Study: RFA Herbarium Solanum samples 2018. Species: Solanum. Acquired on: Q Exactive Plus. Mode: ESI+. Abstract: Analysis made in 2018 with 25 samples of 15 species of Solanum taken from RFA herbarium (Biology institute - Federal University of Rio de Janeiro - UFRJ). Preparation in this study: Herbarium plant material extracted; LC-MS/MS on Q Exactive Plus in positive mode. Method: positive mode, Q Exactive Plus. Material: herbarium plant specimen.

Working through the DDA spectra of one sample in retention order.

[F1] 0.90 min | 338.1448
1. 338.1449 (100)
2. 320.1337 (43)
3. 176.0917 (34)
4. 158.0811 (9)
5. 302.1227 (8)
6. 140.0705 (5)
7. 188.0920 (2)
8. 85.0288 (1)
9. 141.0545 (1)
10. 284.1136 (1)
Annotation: Ion formula C13H24NO9+; adduct and structure open.
Assigned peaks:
- 338.1449 precursor
- 320.1337 C13H22NO8+ loss of H2O
- 302.1227 C13H20NO7+ loss of 2 H2O
- 188.0920 C8H14NO4+
- 176.0917 C7H14NO4+
- 158.0811 C7H12NO3+
- 140.0705 C7H10NO2+

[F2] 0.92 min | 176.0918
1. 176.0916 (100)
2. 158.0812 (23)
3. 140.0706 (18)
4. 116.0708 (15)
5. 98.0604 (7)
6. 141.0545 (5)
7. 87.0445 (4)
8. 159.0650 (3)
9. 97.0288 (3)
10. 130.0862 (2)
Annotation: Ion formula C7H14NO4+; adduct and structure open. Co-elutes with F1, which gives this ion as a fragment: possibly formed in the source.
Assigned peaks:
- 176.0916 precursor
- 159.0650 C7H11O4+ loss of NH3
- 158.0812 C7H12NO3+ loss of H2O
- 141.0545 C7H9O3+ loss of H2O + NH3
- 140.0706 C7H10NO2+ loss of 2 H2O
- 130.0862 C6H12NO2+ loss of CH2O2
- 116.0708 C5H10NO2+ loss of C2H4O2
- 98.0604 C5H8NO+ loss of C2H6O3
- 97.0288 C5H5O2+ loss of C2H9NO2
- 87.0445 C4H7O2+ loss of C3H7NO2

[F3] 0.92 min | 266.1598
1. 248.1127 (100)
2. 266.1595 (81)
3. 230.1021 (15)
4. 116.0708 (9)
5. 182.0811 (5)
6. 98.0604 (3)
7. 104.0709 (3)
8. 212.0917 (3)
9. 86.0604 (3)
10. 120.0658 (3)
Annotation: No confident match or formula.

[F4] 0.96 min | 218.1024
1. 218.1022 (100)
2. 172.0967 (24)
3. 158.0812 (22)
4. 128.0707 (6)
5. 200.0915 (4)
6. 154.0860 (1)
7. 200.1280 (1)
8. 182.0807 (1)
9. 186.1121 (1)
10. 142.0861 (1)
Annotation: C9H16NO5+; most likely C9H15NO5 as [M+H]+. No structure assigned. Class: Carboxylic acids and derivatives.
Assigned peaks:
- 218.1022 precursor
- 200.0915 C9H14NO4+ loss of H2O
- 172.0967 C8H14NO3+ loss of CH2O2
- 158.0812 C7H12NO3+ loss of C2H4O2
- 154.0860 C8H12NO2+ loss of CH2O2 + H2O
- 128.0707 C6H10NO2+ loss of C3H6O3
Ranked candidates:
- CC(C(=O)O)N1CC(O)C(O)C(O)C1CO as [M+H-H2O]+, p=0.07
- O=C(O)C1CCC(O)C2C(O)C(O)CN12 as [M+H]+, p=0.06
- other, p=0.87

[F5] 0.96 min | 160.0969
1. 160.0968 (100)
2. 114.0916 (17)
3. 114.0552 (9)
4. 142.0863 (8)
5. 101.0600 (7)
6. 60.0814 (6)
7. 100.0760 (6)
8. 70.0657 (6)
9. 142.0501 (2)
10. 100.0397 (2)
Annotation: C7H14NO3+; most likely C7H13NO3 as [M+H]+. No structure assigned.
Assigned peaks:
- 160.0968 precursor
- 142.0863 C7H12NO2+ loss of H2O
- 114.0916 C6H12NO+ loss of CH2O2
- 114.0552 C5H8NO2+ loss of C2H6O
- 101.0600 C5H9O2+ loss of C2H5NO
- 100.0760 C5H10NO+ loss of C2H4O2
- 100.0397 C4H6NO2+ loss of C3H8O
- 70.0657 C4H8N+ loss of C3H6O3
- 60.0814 C3H10N+
